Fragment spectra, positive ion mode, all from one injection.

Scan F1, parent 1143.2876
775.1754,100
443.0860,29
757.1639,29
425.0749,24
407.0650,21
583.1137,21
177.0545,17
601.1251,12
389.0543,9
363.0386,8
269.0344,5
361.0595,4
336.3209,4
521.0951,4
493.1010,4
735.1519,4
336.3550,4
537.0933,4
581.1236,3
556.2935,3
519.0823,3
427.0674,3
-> Not annotated. Retention 229 s.

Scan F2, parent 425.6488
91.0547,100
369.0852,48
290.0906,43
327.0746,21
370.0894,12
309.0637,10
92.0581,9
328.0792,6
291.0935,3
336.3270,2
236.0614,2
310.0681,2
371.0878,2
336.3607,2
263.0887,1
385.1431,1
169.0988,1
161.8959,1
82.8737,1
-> No annotation. Retention 233 s.

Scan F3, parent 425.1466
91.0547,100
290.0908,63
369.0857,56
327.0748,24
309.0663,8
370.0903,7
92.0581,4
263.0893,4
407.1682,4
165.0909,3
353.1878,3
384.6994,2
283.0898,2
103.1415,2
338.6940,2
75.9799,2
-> No confident match or formula. Retention 233 s.

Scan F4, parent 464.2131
145.0495,100 = C6H9O4+
85.0289,91 = C4H5O2+
127.0391,41 = C6H7O3+
163.0600,33 = C6H11O5+
97.0288,21 = C5H5O2+
91.0395,8 = C3H7O3+
109.0287,5 = C6H5O2+
105.0703,4 = C8H9+
285.1338,4 = C14H21O6+
69.0341,4
99.0444,3
61.0292,3
147.0800,2
231.1016,2
325.1121,2
81.0341,2
249.1110,2
73.0291,2
57.0343,1
87.0446,1
71.0500,1
-> Likely formula C20H30O11 ([M+NH4]+, ion C20H34NO11+). Likely class: Organooxygen compounds. Estimated probability 1.00. Retention 234 s.
Ranked candidates for C20H30O11 [M+NH4]+: OCC1OC(OCC2OC(OCCc3ccccc3)C(O)C(O)C2O)C(O)C(O)C1O 0.13; Phenethyl sophoroside, OCC1OC(OC2C(OCCc3ccccc3)OC(CO)C(O)C2O)C(O)C(O)C1O 0.07; something else 0.80

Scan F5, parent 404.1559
207.0651,100 = C11H11O4+
225.0755,33 = C11H13O5+
207.1378,18 = C13H19O2+
137.0961,10 = C9H13O+
175.0390,8 = C10H7O3+
189.1273,4 = C13H17O+
161.1324,4
149.0959,4
135.1169,3
123.0808,3
95.0859,3
107.0858,3
85.0289,3
145.0494,2
113.0599,2
225.1479,2
163.1116,2
147.1173,2
127.0391,1
180.0867,1
165.1270,1
179.1431,1
-> Likely formula C17H22O10 ([M+NH4]+, ion C17H26NO10+). Likely class: Organooxygen compounds. Estimated probability 0.95. Retention 236 s.
Ranked candidates for C17H22O10 [M+NH4]+: Sinapic acid O-glucoside, COc1cc(C=CC(=O)O)cc(OC)c1OC1OC(CO)C(O)C(O)C1O 0.44; Sinapoylhexoside, COc1cc(C=CC(=O)OC2OC(CO)C(O)C(O)C2O)cc(OC)c1O 0.40; something else 0.16

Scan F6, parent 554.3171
177.1637,100 = C13H21+
213.1847,35 = C13H25O2+
195.1742,20 = C13H23O+
121.1013,9 = C9H13+
145.0495,8 = C6H9O4+
85.0289,7 = C4H5O2+
99.0808,6 = C6H11O+
107.0858,4
95.0861,4
127.0390,4
163.0603,4
135.1167,2
137.1324,2
81.0705,2
149.1323,1
97.0287,1
111.0806,1
109.1018,1
375.2352,1
-> Likely formula C25H44O12 ([M+NH4]+, ion C25H48NO12+). Estimated probability 0.99. Retention 237 s.

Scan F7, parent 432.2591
207.1378,100 = C13H19O2+
137.0961,21 = C9H13O+
189.1272,16 = C13H17O+
149.0960,15 = C10H13O+
95.0860,10 = C7H11+
161.1320,10 = C12H17+
135.1170,10 = C10H15+
113.0598,9 = C6H9O2+
163.1119,9 = C11H15O+
123.0807,8 = C8H11O+
225.1482,8 = C13H21O3+
107.0859,7 = C8H11+
165.1271,5 = C11H17O+
119.0857,4 = C9H11+
85.0655,4 = C5H9O+
179.1425,4
147.1171,3
59.0499,3
166.0867,3
391.0998,3
101.0599,2
377.4393,2
-> Likely formula C21H34O8 ([M+NH4]+, ion C21H38NO8+). Estimated probability 0.93. Retention 237 s.

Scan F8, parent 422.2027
225.1120,100 = C12H17O4+
181.0861,34 = C10H13O3+
209.1172,18 = C12H17O3+
243.1228,15 = C12H19O5+
225.1448,10
210.0882,7
85.0289,6 = C4H5O2+
151.0755,5 = C9H11O2+
193.0858,5 = C11H13O3+
207.1016,4 = C12H15O3+
336.3518,4
207.1376,3
145.0492,3
161.1312,3
189.1285,3
195.1010,3
320.3232,2
181.1209,2
336.3172,2
243.1579,2
137.1337,2
52.9323,2
-> Likely formula C18H28O10 ([M+NH4]+, ion C18H32NO10+). Estimated probability 0.94. Retention 240 s.

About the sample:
Sample origin: Aloiampelos ciliaris
MS platform: Orbitrap Fusion
Study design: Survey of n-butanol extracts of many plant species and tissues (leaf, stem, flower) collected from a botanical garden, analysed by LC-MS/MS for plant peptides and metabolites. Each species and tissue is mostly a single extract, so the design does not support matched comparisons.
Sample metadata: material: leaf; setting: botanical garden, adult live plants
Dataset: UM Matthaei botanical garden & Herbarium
